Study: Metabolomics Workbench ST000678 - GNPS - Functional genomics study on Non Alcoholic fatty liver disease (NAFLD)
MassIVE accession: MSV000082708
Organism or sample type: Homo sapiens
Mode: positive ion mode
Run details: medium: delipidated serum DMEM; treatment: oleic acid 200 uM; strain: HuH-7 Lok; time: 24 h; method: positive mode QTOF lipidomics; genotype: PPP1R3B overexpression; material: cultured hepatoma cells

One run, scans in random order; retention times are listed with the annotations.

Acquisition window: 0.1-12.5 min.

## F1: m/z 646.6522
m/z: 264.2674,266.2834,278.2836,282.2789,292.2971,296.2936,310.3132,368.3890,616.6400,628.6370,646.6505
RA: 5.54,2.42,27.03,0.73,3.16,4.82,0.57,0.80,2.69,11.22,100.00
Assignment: Composition C43H84NO2+; not identified further. Likely class: Sphingolipids. It comes off at 9.06 min.
Peak assignments: m/z 264.2674 C18H34N+; m/z 266.2834 C18H36N+; m/z 278.2836 C19H36N+; m/z 296.2936 C19H38NO+; m/z 616.6400 C42H82NO+ (loss of CH2O); m/z 628.6370 C43H82NO+ (loss of H2O); m/z 646.6505 C43H84NO2+ (precursor)

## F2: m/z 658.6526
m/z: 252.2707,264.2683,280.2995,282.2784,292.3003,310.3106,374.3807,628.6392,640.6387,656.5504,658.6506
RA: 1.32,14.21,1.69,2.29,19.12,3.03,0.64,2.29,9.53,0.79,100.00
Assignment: Composition C44H84NO2+; not identified further. Likely class: Sphingolipids. It comes off at 8.90 min.
Peak assignments: m/z 264.2683 C18H34N+; m/z 280.2995 C19H38N+; m/z 282.2784 C18H36NO+; m/z 292.3003 C20H38N+; m/z 310.3106 C20H40NO+; m/z 628.6392 C43H82NO+ (loss of CH2O); m/z 640.6387 C44H82NO+ (loss of H2O); m/z 658.6506 C44H84NO2+ (precursor)

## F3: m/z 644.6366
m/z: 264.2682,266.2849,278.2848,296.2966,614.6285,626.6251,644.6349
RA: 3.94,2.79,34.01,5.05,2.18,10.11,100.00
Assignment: Composition C43H82NO2+; not identified further. Likely class: Sphingolipids. It comes off at 8.64 min.
Peak assignments: m/z 264.2682 C18H34N+; m/z 266.2849 C18H36N+; m/z 278.2848 C19H36N+; m/z 626.6251 C43H80NO+ (loss of H2O); m/z 644.6349 C43H82NO2+ (precursor)

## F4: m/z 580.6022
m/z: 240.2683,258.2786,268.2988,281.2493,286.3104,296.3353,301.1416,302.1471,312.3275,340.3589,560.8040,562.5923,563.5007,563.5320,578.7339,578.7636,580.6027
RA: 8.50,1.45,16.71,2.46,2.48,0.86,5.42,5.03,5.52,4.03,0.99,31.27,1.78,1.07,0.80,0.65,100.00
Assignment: Ion C38H78NO2+, likely [M+H]+ of C38H77NO2; structure open. It comes off at 8.50 min.
Peak assignments: m/z 240.2683 C16H34N+; m/z 258.2786 C16H36NO+; m/z 268.2988 C18H38N+; m/z 286.3104 C18H40NO+; m/z 312.3275 C20H42NO+; m/z 340.3589 C22H46NO+; m/z 562.5923 C38H76NO+ (loss of H2O); m/z 580.6027 C38H78NO2+ (precursor)
Structure candidates for C38H77NO2 [M+H]+, most likely first: 29% N-[(2S,3R)-3-hydroxyoctadecan-2-yl]icosanamide, CCCCCCCCCCCCCCCCCCCC(=O)NC(C)C(O)CCCCCCCCCCCCCCC; 10% N-(1-hydroxyoctadecan-2-yl)icosanamide, CCCCCCCCCCCCCCCCCCCC(=O)NC(CO)CCCCCCCCCCCCCCCC; 61% not listed

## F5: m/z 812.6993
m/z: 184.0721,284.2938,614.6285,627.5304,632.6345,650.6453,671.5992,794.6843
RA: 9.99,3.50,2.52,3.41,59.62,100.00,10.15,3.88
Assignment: Ion C48H94NO8+, likely [M+H]+ of C48H93NO8; structure open. Likely class: Sphingolipids. It comes off at 8.11 min.
Peak assignments: m/z 632.6345 C42H82NO2+ (loss of C6H12O6); m/z 650.6453 C42H84NO3+ (loss of C6H10O5)

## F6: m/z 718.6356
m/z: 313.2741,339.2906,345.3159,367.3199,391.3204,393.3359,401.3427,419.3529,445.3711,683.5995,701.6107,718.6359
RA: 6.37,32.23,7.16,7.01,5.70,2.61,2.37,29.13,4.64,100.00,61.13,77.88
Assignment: Fragments are those of a diacylglycerol. Mass fits DG 18:1_24:3, C45H80O5, as [M+NH4]+. It comes off at 8.73 min.
Peak assignments: m/z 313.2741 C19H37O3+; m/z 339.2906 C21H39O3+; m/z 345.3159 C24H41O+; m/z 367.3199 C23H43O3+; m/z 391.3204 C25H43O3+; m/z 419.3529 C27H47O3+; m/z 683.5995 C45H79O4+ (loss of H2O + NH3); m/z 701.6107 C45H81O5+ (loss of NH3); m/z 718.6359 C45H84NO5+ (precursor)

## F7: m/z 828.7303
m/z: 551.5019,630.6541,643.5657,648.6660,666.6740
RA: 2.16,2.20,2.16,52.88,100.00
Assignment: Ion C49H98NO8+, likely [M+H]+ of C49H97NO8; structure open. Likely class: Sphingolipids. It comes off at 8.74 min.
Peak assignments: m/z 648.6660 C43H86NO2+ (loss of C6H12O6); m/z 666.6740 C43H88NO3+ (loss of C6H10O5)

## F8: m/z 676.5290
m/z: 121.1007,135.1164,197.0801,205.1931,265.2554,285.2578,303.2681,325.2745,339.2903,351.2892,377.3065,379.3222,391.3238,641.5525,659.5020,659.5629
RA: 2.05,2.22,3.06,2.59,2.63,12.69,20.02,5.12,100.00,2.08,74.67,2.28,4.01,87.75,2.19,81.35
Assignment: Composition C39H75KNO5+; not identified further. Another ion of the same compound would help confirm this. It comes off at 8.09 min.
Peak assignments: m/z 285.2578 C21H33+; m/z 303.2681 C21H35O+; m/z 325.2745 C20H37O3+; m/z 339.2903 C21H39O3+; m/z 377.3065 C24H41O3+

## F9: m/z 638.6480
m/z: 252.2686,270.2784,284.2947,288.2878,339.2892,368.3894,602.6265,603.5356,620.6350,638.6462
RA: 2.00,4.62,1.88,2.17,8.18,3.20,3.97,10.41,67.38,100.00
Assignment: Ion C41H84NO3+, likely [M+H]+ of C41H83NO3; structure open. Likely class: Sphingolipids. It comes off at 8.90 min.
Peak assignments: m/z 270.2784 C17H36NO+; m/z 339.2892 C21H39O3+; m/z 368.3894 C24H50NO+; m/z 602.6265 C41H80NO+ (loss of 2 H2O); m/z 620.6350 C41H82NO2+ (loss of H2O); m/z 638.6462 C41H84NO3+ (precursor)

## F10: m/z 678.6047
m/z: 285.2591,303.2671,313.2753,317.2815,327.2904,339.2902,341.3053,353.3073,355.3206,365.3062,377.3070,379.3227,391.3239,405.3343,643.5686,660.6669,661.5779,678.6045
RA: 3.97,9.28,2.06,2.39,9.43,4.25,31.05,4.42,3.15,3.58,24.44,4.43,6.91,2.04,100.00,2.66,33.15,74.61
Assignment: Fragments are those of a diacylglycerol. Mass fits DG 18:0_21:3, C42H76O5, as [M+NH4]+. It comes off at 8.44 min.
Peak assignments: m/z 303.2671 C21H35O+; m/z 327.2904 C20H39O3+; m/z 339.2902 C21H39O3+; m/z 341.3053 C21H41O3+; m/z 377.3070 C24H41O3+; m/z 379.3227 C24H43O3+; m/z 643.5686 C42H75O4+ (loss of H2O + NH3); m/z 661.5779 C42H77O5+ (loss of NH3); m/z 678.6045 C42H80NO5+ (precursor)

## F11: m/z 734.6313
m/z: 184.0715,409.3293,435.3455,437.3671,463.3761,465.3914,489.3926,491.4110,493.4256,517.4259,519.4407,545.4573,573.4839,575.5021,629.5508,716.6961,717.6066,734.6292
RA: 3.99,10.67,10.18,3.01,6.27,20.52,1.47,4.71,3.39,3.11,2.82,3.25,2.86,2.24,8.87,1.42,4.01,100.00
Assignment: triacylglycerol; TG 42:3; C45H80O6; [M+NH4]+. It comes off at 9.07 min.
Peak assignments: m/z 409.3293 C25H45O4+; m/z 435.3455 C27H47O4+; m/z 463.3761 C29H51O4+; m/z 465.3914 C29H53O4+; m/z 489.3926 C31H53O4+; m/z 491.4110 C31H55O4+; m/z 493.4256 C31H57O4+; m/z 517.4259 C33H57O4+; m/z 519.4407 C33H59O4+; m/z 545.4573 C35H61O4+ (loss of C10H23NO2); m/z 575.5021 C37H67O4+ (loss of C8H17NO2); m/z 629.5508 C41H73O4+ (loss of C4H11NO2); m/z 717.6066 C45H81O6+ (loss of NH3); m/z 734.6292 C45H84NO6+ (precursor)

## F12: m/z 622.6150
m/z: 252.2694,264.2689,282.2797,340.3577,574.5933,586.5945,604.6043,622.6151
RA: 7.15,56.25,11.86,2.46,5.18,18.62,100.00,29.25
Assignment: [M+H]+ of Cer 18:1;O2/22:0, C40H79NO3 (rule-based lipid annotation). Double-bond positions are not determined. It comes off at 8.43 min.
Peak assignments: m/z 252.2694 C17H34N+; m/z 264.2689 C18H34N+; m/z 282.2797 C18H36NO+; m/z 574.5933 C39H76NO+ (loss of CH4O2); m/z 586.5945 C40H76NO+ (loss of 2 H2O); m/z 604.6043 C40H78NO2+ (loss of H2O); m/z 622.6151 C40H80NO3+ (precursor)

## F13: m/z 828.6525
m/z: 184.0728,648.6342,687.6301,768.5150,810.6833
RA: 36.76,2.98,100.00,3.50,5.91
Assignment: Composition C47H91NO8P+; not identified further. Likely class: Glycerophospholipids. It comes off at 8.40 min.
Peak assignments: m/z 184.0728 C5H15NO4P+; m/z 687.6301 C45H83O4+ (loss of C2H8NO4P)

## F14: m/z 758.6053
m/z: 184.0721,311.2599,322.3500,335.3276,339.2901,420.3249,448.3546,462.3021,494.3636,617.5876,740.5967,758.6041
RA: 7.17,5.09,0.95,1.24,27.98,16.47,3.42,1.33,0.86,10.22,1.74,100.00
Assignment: Composition C43H85NO7P+; not identified further. It comes off at 8.17 min.
Peak assignments: m/z 184.0721 C9H12O4+•; m/z 311.2599 C22H33N+•; m/z 339.2901 C21H39O3+; m/z 420.3249 C22H47NO4P+; m/z 448.3546 C24H51NO4P+; m/z 617.5876 C41H77O3+ (loss of C2H8NO4P); m/z 740.5967 C43H83NO6P+ (loss of H2O); m/z 758.6041 C43H85NO7P+ (precursor)

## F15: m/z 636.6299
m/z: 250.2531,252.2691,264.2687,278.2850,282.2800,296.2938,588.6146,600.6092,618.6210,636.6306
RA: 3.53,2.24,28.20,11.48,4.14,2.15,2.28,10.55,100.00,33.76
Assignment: Ion C41H82NO3+, likely [M+H]+ of C41H81NO3; structure open. It comes off at 8.63 min.
Peak assignments: m/z 264.2687 C18H34N+; m/z 278.2850 C19H36N+; m/z 282.2800 C18H36NO+; m/z 600.6092 C41H78NO+ (loss of 2 H2O); m/z 618.6210 C41H80NO2+ (loss of H2O); m/z 636.6306 C41H82NO3+ (precursor)

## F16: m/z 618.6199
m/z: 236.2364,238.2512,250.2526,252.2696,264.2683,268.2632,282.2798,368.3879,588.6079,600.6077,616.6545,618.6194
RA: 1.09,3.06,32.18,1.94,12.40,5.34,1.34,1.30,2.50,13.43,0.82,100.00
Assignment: Cer 41:1;O2, C41H81NO3, [M+H-H2O]+; ceramide by its class-specific fragments. It comes off at 8.72 min.
Peak assignments: m/z 250.2526 C17H32N+; m/z 252.2696 C17H34N+; m/z 264.2683 C18H34N+; m/z 268.2632 C17H34NO+; m/z 282.2798 C18H36NO+; m/z 368.3879 C24H50NO+; m/z 588.6079 C40H78NO+ (loss of CH2O); m/z 600.6077 C41H78NO+ (loss of H2O); m/z 618.6194 C41H80NO2+ (precursor)

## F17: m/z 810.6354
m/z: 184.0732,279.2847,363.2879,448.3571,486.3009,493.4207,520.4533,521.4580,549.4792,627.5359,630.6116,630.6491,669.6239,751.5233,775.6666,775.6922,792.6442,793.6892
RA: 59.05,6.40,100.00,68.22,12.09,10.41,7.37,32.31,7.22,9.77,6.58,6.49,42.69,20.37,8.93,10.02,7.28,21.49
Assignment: Level 4: C47H89NO7P+. It comes off at 8.48 min.
Peak assignments: m/z 184.0732 C5H15NO4P+; m/z 363.2879 C23H39O3+; m/z 448.3571 C24H51NO4P+; m/z 521.4580 C33H61O4+; m/z 627.5359 C41H71O4+ (loss of C6H18NO3P)

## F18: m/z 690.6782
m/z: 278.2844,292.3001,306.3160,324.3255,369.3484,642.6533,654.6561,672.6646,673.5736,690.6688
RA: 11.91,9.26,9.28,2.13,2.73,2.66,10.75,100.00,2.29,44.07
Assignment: Ion C45H88NO3+, likely [M+H]+ of C45H87NO3; structure open. It comes off at 9.07 min.
Peak assignments: m/z 278.2844 C19H36N+; m/z 292.3001 C20H38N+; m/z 306.3160 C21H40N+; m/z 654.6561 C45H84NO+ (loss of 2 H2O); m/z 672.6646 C45H86NO2+ (loss of H2O); m/z 690.6688 C45H88NO3+ (precursor)

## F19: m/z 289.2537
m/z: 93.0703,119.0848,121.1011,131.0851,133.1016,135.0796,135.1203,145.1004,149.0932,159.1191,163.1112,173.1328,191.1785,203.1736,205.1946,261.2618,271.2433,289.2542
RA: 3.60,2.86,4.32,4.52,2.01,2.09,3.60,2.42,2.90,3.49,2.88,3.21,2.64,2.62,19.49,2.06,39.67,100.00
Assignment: Composition C20H33O+; not identified further. Likely class: Fatty Acyls. It comes off at 8.42 min.
Peak assignments: m/z 93.0703 C7H9+ (loss of C13H24O); m/z 119.0848 C9H11+ (loss of C11H22O); m/z 121.1011 C9H13+ (loss of C11H20O); m/z 131.0851 C10H11+ (loss of C10H22O); m/z 133.1016 C10H13+ (loss of C10H20O); m/z 135.0796 C9H11O+ (loss of C11H22); m/z 145.1004 C11H13+ (loss of C9H20O); m/z 163.1112 C11H15O+ (loss of C9H18); m/z 173.1328 C13H17+ (loss of C7H16O); m/z 191.1785 C14H23+ (loss of C6H10O); m/z 205.1946 C15H25+ (loss of C5H8O); m/z 271.2433 C20H31+ (loss of H2O); m/z 289.2542 C20H33O+ (precursor)

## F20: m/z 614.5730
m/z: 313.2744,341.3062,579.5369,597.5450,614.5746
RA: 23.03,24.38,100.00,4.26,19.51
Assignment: Best ion formula, uncertain: C37H76NO5+. It comes off at 8.43 min.
Peak assignments: m/z 313.2744 C19H37O3+; m/z 341.3062 C21H41O3+; m/z 579.5369 C37H71O4+ (loss of H2O + NH3); m/z 597.5450 C37H73O5+ (loss of NH3); m/z 614.5746 C37H76NO5+ (precursor)
